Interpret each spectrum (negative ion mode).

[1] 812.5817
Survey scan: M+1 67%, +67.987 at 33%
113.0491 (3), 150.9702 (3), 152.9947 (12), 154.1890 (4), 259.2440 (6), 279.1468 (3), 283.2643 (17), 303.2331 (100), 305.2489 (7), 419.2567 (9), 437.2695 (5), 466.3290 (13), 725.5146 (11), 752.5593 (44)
C45H83NO9P-; most likely C44H82NO7P as [M+HCOO]-. No structure assigned. Class: Glycerophospholipids. It comes off at 9.1 min. CE 25.
Peak formulas, by exact mass: 283.2643 = C18H35O2-; 303.2331 = C20H31O2-; 305.2489 = C20H33O2-; 419.2567 = C21H40O6P-; 437.2695 = C28H37O4-; 466.3290 = C23H49NO6P-; 725.5146 = C44H72NO5P-•; 752.5593 = C43H79NO7P- (loss of C2H4O2)

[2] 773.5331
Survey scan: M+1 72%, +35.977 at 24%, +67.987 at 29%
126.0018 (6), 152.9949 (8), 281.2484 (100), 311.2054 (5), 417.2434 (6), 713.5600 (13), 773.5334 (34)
Head-group and chain ions give phosphatidylglycerol (or its isomer BMP): PG 18:1_18:1, C42H79O10P, [M-H]-. It comes off at 8.5 min. CE 25.
Peak formulas, by exact mass: 152.9949 = C3H6O5P-; 281.2484 = C18H33O2-; 417.2434 = C28H33O3-; 773.5334 = precursor

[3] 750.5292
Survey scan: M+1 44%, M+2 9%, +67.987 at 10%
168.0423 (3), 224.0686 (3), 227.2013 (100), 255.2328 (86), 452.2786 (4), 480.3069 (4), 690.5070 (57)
[M+HCOO]- of PC 14:0_16:0, C38H76NO8P (rule-based lipid annotation). It comes off at 8.3 min. CE 25.
Peak formulas, by exact mass: 227.2013 = C14H27O2-; 255.2328 = C16H31O2-; 690.5070 = C37H73NO8P- (loss of C2H4O2)

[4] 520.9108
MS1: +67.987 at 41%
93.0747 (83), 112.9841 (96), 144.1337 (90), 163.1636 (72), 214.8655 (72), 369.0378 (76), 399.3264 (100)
Unknown. It comes off at 8.8 min. CE 25.

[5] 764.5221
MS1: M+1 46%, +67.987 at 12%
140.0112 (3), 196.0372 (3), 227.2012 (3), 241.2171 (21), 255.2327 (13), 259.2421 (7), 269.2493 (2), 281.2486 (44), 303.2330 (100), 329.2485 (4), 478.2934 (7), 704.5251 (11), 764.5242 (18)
Level 3: PE 18:1_20:4 | C43H76NO8P | [M-H]-. It comes off at 8.8 min. CE 25.
Peak formulas, by exact mass: 241.2171 = C15H29O2-; 255.2327 = C16H31O2-; 259.2421 = C19H31-; 281.2486 = C18H33O2-; 303.2330 = C20H31O2-; 478.2934 = C23H45NO7P-; 764.5242 = precursor

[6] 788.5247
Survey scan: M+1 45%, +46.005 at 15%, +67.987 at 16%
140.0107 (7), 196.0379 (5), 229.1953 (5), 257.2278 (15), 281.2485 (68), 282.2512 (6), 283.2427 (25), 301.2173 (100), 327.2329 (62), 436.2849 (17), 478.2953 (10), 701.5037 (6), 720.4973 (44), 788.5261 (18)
Fragments are those of a phosphatidylethanolamine. Mass fits PE 18:1_22:6, C45H76NO8P, as [M-H]-. It comes off at 8.4 min. CE 25.
Peak formulas, by exact mass: 196.0379 = C5H11NO5P-; 229.1953 = C17H25-; 257.2278 = C19H29-; 281.2485 = C18H33O2-; 283.2427 = C21H31-; 301.2173 = C20H29O2-; 327.2329 = C22H31O2-; 436.2849 = C28H38NO3-; 478.2953 = C30H40NO4-; 720.4973 = C41H71NO7P- (loss of C4H4O); 788.5261 = precursor

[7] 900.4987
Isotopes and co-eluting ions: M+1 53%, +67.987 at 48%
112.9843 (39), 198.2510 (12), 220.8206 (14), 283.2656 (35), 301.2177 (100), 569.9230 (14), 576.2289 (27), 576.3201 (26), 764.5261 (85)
No confident match or formula. It comes off at 9.1 min. CE 25.

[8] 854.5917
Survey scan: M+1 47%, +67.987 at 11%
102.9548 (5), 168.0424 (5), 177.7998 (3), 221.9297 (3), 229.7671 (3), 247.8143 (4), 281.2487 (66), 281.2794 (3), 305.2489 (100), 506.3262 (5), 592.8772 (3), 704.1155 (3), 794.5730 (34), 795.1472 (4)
[M+HCOO]- of PC 18:1_20:3, C46H84NO8P (rule-based lipid annotation). Double-bond positions are not determined. It comes off at 9.0 min. CE 25.
Peak formulas, by exact mass: 168.0424 = C4H11NO4P-; 281.2487 = C18H33O2-; 305.2489 = C20H33O2-; 506.3262 = C25H49NO7P-

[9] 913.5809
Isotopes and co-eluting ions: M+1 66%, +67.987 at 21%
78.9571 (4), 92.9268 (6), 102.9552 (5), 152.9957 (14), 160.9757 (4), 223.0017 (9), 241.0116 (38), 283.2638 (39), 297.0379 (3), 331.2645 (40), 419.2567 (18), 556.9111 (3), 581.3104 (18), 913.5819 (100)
[M-H]- of PI 18:0_22:4, C49H87O13P (rule-based lipid annotation). It comes off at 9.0 min. CE 25.
Peak formulas, by exact mass: 152.9957 = C3H6O5P-; 223.0017 = C6H8O7P-; 241.0116 = C6H10O8P-; 283.2638 = C18H35O2-; 297.0379 = C9H14O9P-; 331.2645 = C22H35O2-; 419.2567 = C21H40O6P-; 581.3104 = C27H50O11P-; 913.5819 = precursor

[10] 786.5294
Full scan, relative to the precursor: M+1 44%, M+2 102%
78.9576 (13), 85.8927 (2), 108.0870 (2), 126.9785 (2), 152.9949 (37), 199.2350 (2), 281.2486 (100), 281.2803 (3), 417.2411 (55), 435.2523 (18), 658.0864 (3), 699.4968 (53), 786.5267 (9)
Lipid: PS 18:1_18:1 (C42H78NO10P, [M-H]-). It comes off at 8.4 min. CE 25.
Peak formulas, by exact mass: 152.9949 = C3H6O5P-; 281.2486 = C18H33O2-; 417.2411 = C21H38O6P-; 435.2523 = C21H40O7P-; 699.4968 = C39H72O8P- (loss of C3H5NO2); 786.5267 = precursor

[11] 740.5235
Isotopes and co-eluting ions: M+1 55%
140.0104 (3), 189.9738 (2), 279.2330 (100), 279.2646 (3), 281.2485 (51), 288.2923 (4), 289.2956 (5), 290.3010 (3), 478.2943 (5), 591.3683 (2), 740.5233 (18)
Fragments are those of a phosphatidylethanolamine. Mass fits PE 18:1_18:2, C41H76NO8P, as [M-H]-. It comes off at 8.9 min. CE 25.
Peak formulas, by exact mass: 279.2330 = C18H31O2-; 281.2485 = C18H33O2-; 478.2943 = C23H45NO7P-; 740.5233 = precursor

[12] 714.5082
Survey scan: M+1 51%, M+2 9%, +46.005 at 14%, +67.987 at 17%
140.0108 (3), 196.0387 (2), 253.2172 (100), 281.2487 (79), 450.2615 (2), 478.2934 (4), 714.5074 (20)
Head-group and chain ions give phosphatidylethanolamine: PE 16:1_18:1, C39H74NO8P, [M-H]-. It comes off at 8.7 min. CE 25.
Peak formulas, by exact mass: 253.2172 = C16H29O2-; 281.2487 = C18H33O2-; 478.2934 = C23H45NO7P-; 714.5074 = precursor

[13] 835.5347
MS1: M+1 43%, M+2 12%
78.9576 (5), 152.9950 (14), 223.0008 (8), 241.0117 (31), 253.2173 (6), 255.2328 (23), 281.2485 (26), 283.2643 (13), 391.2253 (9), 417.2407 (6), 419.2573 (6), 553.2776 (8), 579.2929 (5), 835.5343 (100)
Head-group and chain ions give phosphatidylinositol: PI 16:0_18:1, C43H81O13P, [M-H]-. It comes off at 8.1 min. CE 25.
Peak formulas, by exact mass: 152.9950 = C3H6O5P-; 223.0008 = C6H8O7P-; 241.0117 = C6H10O8P-; 253.2173 = C16H29O2-; 255.2328 = C16H31O2-; 281.2485 = C18H33O2-; 283.2643 = C18H35O2-; 391.2253 = C19H36O6P-; 417.2407 = C21H38O6P-; 419.2573 = C21H40O6P-; 553.2776 = C25H46O11P-; 579.2929 = C27H48O11P-; 835.5343 = precursor

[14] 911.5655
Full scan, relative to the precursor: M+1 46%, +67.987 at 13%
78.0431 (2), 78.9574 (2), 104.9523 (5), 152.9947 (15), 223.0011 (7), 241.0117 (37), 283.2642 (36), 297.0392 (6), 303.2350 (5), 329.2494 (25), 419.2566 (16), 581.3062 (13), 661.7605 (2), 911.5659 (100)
phosphatidylinositol; PI 18:0_22:5; C49H85O13P; [M-H]-. It comes off at 8.2 min. CE 25.
Peak formulas, by exact mass: 223.0011 = C6H8O7P-; 241.0117 = C6H10O8P-; 283.2642 = C18H35O2-; 329.2494 = C22H33O2-; 419.2566 = C21H40O6P-; 911.5659 = precursor

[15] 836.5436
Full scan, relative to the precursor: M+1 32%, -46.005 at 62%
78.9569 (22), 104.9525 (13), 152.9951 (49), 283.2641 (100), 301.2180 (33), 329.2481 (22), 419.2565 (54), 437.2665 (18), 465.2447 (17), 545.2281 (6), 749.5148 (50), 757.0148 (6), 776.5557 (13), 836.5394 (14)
PS 18:0_22:5, C46H80NO10P, [M-H]-; phosphatidylserine by its class-specific fragments. It comes off at 8.5 min. CE 25.
Peak formulas, by exact mass: 152.9951 = C3H6O5P-; 283.2641 = C18H35O2-; 301.2180 = C20H29O2-; 329.2481 = C22H33O2-; 419.2565 = C21H40O6P-; 437.2665 = C21H42O7P-; 836.5394 = precursor

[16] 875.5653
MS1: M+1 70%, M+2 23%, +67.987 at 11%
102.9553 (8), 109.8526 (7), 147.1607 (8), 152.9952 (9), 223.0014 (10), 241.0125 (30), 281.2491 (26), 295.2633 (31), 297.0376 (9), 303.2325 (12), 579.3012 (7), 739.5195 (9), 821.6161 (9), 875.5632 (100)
Lipid: PI 18:1_19:1 (C46H85O13P, [M-H]-). It comes off at 8.7 min. CE 25.
Peak formulas, by exact mass: 152.9952 = C3H6O5P-; 223.0014 = C6H8O7P-; 241.0125 = C6H10O8P-; 281.2491 = C18H33O2-; 295.2633 = C19H35O2-; 297.0376 = C9H14O9P-; 303.2325 = C20H31O2-; 875.5632 = precursor

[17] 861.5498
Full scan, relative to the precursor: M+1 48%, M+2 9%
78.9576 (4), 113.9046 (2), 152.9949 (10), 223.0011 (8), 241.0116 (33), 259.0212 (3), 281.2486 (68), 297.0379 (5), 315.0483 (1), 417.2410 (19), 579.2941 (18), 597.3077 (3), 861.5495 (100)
Fragments are those of a phosphatidylinositol. Mass fits PI 18:1_18:1, C45H83O13P, as [M-H]-. It comes off at 8.2 min. CE 25.
Peak formulas, by exact mass: 152.9949 = C3H6O5P-; 223.0011 = C6H8O7P-; 241.0116 = C6H10O8P-; 281.2486 = C18H33O2-; 297.0379 = C9H14O9P-; 417.2410 = C21H38O6P-; 579.2941 = C27H48O11P-; 861.5495 = precursor

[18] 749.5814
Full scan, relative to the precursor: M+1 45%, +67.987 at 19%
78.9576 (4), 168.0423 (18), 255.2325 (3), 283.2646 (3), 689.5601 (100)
Fragments are those of a sphingomyelin. Mass fits SM 34:0;O2, C39H81N2O6P, as [M+HCOO]-. It comes off at 8.6 min. CE 25.
Peak formulas, by exact mass: 168.0423 = C4H11NO4P-; 689.5601 = C38H78N2O6P- (loss of C2H4O2)

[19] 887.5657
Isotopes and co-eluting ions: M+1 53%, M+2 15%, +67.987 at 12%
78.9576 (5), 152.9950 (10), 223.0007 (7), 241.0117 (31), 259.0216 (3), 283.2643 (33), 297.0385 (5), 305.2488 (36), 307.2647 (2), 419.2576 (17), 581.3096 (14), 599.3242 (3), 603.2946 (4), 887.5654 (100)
Fragments are those of a phosphatidylinositol. Mass fits PI 18:0_20:3, C47H85O13P, as [M-H]-. It comes off at 8.7 min. CE 25.
Peak formulas, by exact mass: 152.9950 = C3H6O5P-; 223.0007 = C6H8O7P-; 241.0117 = C6H10O8P-; 259.0216 = C6H12O9P-; 283.2643 = C18H35O2-; 297.0385 = C9H14O9P-; 305.2488 = C20H33O2-; 307.2647 = C20H35O2-; 419.2576 = C21H40O6P-; 581.3096 = C27H50O11P-; 603.2946 = C29H48O11P-; 887.5654 = precursor

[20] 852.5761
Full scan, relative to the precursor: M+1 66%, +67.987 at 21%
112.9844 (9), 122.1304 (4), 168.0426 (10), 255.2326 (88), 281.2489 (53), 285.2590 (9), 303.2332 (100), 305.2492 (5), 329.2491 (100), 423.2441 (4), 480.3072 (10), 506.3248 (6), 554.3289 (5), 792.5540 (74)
phosphatidylcholine; PC 38:5; C46H82NO8P; [M+HCOO]-. Sum composition; the individual chains are not resolved. It comes off at 8.4 min. CE 25.
Peak formulas, by exact mass: 168.0426 = C4H11NO4P-; 255.2326 = C16H31O2-; 281.2489 = C18H33O2-; 285.2590 = C21H33-; 303.2332 = C20H31O2-; 305.2492 = C20H33O2-; 329.2491 = C22H33O2-; 506.3248 = C25H49NO7P-; 792.5540 = C45H79NO8P- (loss of C2H4O2)

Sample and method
Organism or sample type: Homo sapiens
Mass spectrometer: Thermo Q Exactive Orbitrap
Sample: blank injection
Material: renal cancer cells
Genotype: control shRNA (shNC)
Strain: RCC4
Extract: methanol-chloroform lipid extraction
Method: negative ion mode
Medium: DMEM with 10% fetal bovine serum
Title: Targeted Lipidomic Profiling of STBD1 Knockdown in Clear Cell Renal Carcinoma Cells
